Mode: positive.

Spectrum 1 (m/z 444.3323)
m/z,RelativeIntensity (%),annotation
55.054,7,C4H7+
57.070,30,C4H9+
69.070,11,C5H9+
71.086,7,C5H11+
81.070,12,C6H9+
83.086,11,C6H11+
89.060,34,
93.070,9,C7H9+
95.086,19,C7H11+
97.065,13,C6H9O+
97.101,8,C7H13+
99.044,6,C5H7O2+
107.086,8,C8H11+
109.065,7,C7H9O+
109.101,18,C8H13+
111.081,7,C7H11O+
113.060,9,C6H9O2+
121.065,27,C8H9O+
121.101,15,
123.081,16,
123.117,11,C9H15+
133.086,24,
137.096,7,C9H13O+
157.122,12,C9H17O2+
165.091,22,C10H13O2+
199.072,7,
199.169,8,C12H23O2+
200.173,11,
209.117,9,C12H17O3+
226.181,25,C13H24NO2+
233.191,8,C16H25O+
277.216,7,
311.295,100,C20H39O2+ (loss of C4H7NO4)
315.181,41,C16H27O6+ (loss of C8H19N)
391.284,7,C24H39O4+ (loss of 2 H2O + NH3)
427.305,16,C24H43O6+ (loss of NH3)
Result: Ion formula C24H46NO6+; adduct and structure open. Retention time: 9.5 min.

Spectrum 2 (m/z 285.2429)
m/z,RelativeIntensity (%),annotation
55.055,9,C4H7+
57.034,19,C3H5O+
57.070,45,C4H9+
67.054,13,C5H7+
69.070,22,C5H9+
71.086,37,C5H11+
81.070,27,C6H9+
83.086,20,C6H11+
85.065,7,C5H9O+
85.101,21,C6H13+
93.070,10,C7H9+ (loss of C10H24O3)
95.086,45,C7H11+ (loss of C10H22O3)
97.065,15,C6H9O+ (loss of C11H24O2)
97.102,17,C7H13+ (loss of C10H20O3)
99.044,7,C5H7O2+ (loss of C12H26O)
107.086,15,C8H11+ (loss of C9H22O3)
109.065,8,C7H9O+ (loss of C10H24O2)
109.101,24,C8H13+ (loss of C9H20O3)
111.081,7,C7H11O+ (loss of C10H22O2)
111.117,9,C8H15+ (loss of C9H18O3)
113.060,8,C6H9O2+ (loss of C11H24O)
119.086,11,C9H11+ (loss of C8H22O3)
121.101,16,
123.081,17,
123.117,15,C9H15+ (loss of C8H18O3)
133.101,17,C10H13+ (loss of C7H20O3)
135.117,7,C10H15+ (loss of C7H18O3)
137.096,8,C9H13O+ (loss of C8H20O2)
147.117,11,C11H15+ (loss of C6H18O3)
151.112,7,C10H15O+ (loss of C7H18O2)
203.180,11,C15H23+ (loss of C2H10O3)
211.206,8,C14H27O+ (loss of C3H6O2)
221.190,8,C15H25O+ (loss of C2H8O2)
229.217,9,C14H29O2+ (loss of C3H4O)
249.185,19,
285.243,100,C17H33O3+ precursor
Result: Ion formula C17H33O3+; adduct and structure open. Retention time: 9.5 min.

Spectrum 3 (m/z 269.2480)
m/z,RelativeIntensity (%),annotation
55.054,10,C4H7+
57.070,7,C4H9+
59.049,3,
67.054,6,C5H7+
69.070,70,C5H9+
71.086,5,C5H11+ (loss of C12H22O2)
81.070,18,C6H9+ (loss of C11H24O2)
83.086,33,C6H11+ (loss of C11H22O2)
85.065,14,C5H9O+ (loss of C12H24O)
93.070,5,C7H9+ (loss of C10H24O2)
95.086,37,C7H11+ (loss of C10H22O2)
97.101,21,C7H13+ (loss of C10H20O2)
99.081,5,C6H11O+ (loss of C11H22O)
107.086,15,C8H11+ (loss of C9H22O2)
109.101,100,C8H13+ (loss of C9H20O2)
111.117,30,C8H15+ (loss of C9H18O2)
113.096,2,
121.101,19,
123.081,2,
123.117,75,C9H15+ (loss of C8H18O2)
125.096,5,C8H13O+ (loss of C9H20O)
125.133,4,C9H17+ (loss of C8H16O2)
127.112,26,C8H15O+ (loss of C9H18O)
135.117,18,C10H15+ (loss of C7H18O2)
137.132,41,C10H17+ (loss of C7H16O2)
141.127,3,
149.133,24,
151.148,14,C11H19+ (loss of C6H14O2)
163.148,20,
165.164,4,C12H21+ (loss of C5H12O2)
167.143,2,
177.164,12,
191.179,27,C14H23+ (loss of C3H10O2)
193.195,7,C14H25+ (loss of C3H8O2)
233.227,22,C17H29+ (loss of 2 H2O)
269.248,26,C17H33O2+ precursor
Result: Ion formula C17H33O2+; adduct and structure open. Retention time: 9.6 min.

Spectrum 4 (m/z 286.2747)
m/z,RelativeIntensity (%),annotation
55.055,6,C4H7+
57.070,8,C4H9+
67.054,5,C5H7+
69.070,54,C5H9+
71.086,7,C5H11+
81.070,14,C6H9+
83.086,27,C6H11+
85.065,11,C5H9O+
95.086,34,C7H11+ (loss of C10H25NO2)
97.102,19,C7H13+ (loss of C10H23NO2)
99.081,6,C6H11O+ (loss of C11H25NO)
107.086,11,C8H11+ (loss of C9H25NO2)
109.102,93,C8H13+ (loss of C9H23NO2)
111.044,4,
111.117,30,C8H15+ (loss of C9H21NO2)
121.101,19,
123.117,76,C9H15+ (loss of C8H21NO2)
125.096,5,C8H13O+ (loss of C9H23NO)
125.133,4,C9H17+ (loss of C8H19NO2)
127.112,32,C8H15O+ (loss of C9H21NO)
135.117,18,C10H15+ (loss of C7H21NO2)
137.132,43,C10H17+ (loss of C7H19NO2)
141.127,5,C9H17O+ (loss of C8H19NO)
149.133,24,C11H17+ (loss of C6H19NO2)
151.148,13,C11H19+ (loss of C6H17NO2)
163.148,23,
165.164,6,
177.164,14,
191.179,30,C14H23+ (loss of C3H13NO2)
193.195,9,C14H25+ (loss of C3H11NO2)
233.227,33,C17H29+ (loss of 2 H2O + NH3)
251.200,7,
251.238,4,C17H31O+ (loss of H2O + NH3)
269.213,8,
269.248,100,C17H33O2+ (loss of NH3)
286.273,4,C17H36NO2+ precursor
Result: Likely formula C17H32O2 ([M+NH4]+, ion C17H36NO2+). Retention time: 9.6 min.

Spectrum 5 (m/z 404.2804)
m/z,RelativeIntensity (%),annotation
55.055,15,C4H7+
57.070,12,C4H9+
69.070,22,C5H9+
81.070,15,C6H9+
83.086,17,C6H11+
95.086,28,C7H11+
97.065,33,C6H9O+
97.101,10,C7H13+
99.044,27,C5H7O2+
99.081,14,C6H11O+
101.060,15,C5H9O2+
107.086,15,C8H11+
109.065,15,C7H9O+
109.101,19,C8H13+
111.081,18,C7H11O+
113.060,21,C6H9O2+
115.076,13,C6H11O2+
121.101,20,
122.097,17,C8H12N+
123.081,23,
123.117,18,C9H15+
125.096,16,C8H13O+
135.117,10,C10H15+
139.112,10,C9H15O+
157.122,56,C9H17O2+
169.086,15,C9H13O3+
171.138,47,C10H19O2+
199.133,24,C11H19O3+
213.148,44,C12H21O3+ (loss of C12H17NO)
312.268,20,C22H34N+ (loss of C2H4O4)
330.280,14,C22H36NO+ (loss of C2H2O3)
340.264,28,C23H34NO+ (loss of CH2O2 + H2O)
358.275,20,C23H36NO2+ (loss of CH2O2)
368.259,27,C24H34NO2+ (loss of 2 H2O)
386.269,100,C24H36NO3+ (loss of H2O)
404.280,99,C24H38NO4+ precursor
Result: Ion formula C24H38NO4+; adduct and structure open. Retention time: 9.6 min.

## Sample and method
Source given for the study: environmental samples
Acquired on: Q Exactive
Preparation in this study: Seawater (200 L) filtered, acidified, solid phase extracted (PPL), eluted; analysed by LC-MS/MS in positive mode, data-dependent acquisition, Q Exactive.
Extract: solid phase extraction (PPL)
Setting: pier surface seawater
Method: positive mode, MS2 DDA, Q Exactive
Material: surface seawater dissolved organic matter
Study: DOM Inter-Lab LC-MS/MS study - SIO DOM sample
Keywords: DOM, LC-MS/MS, Inter-Lab comparison
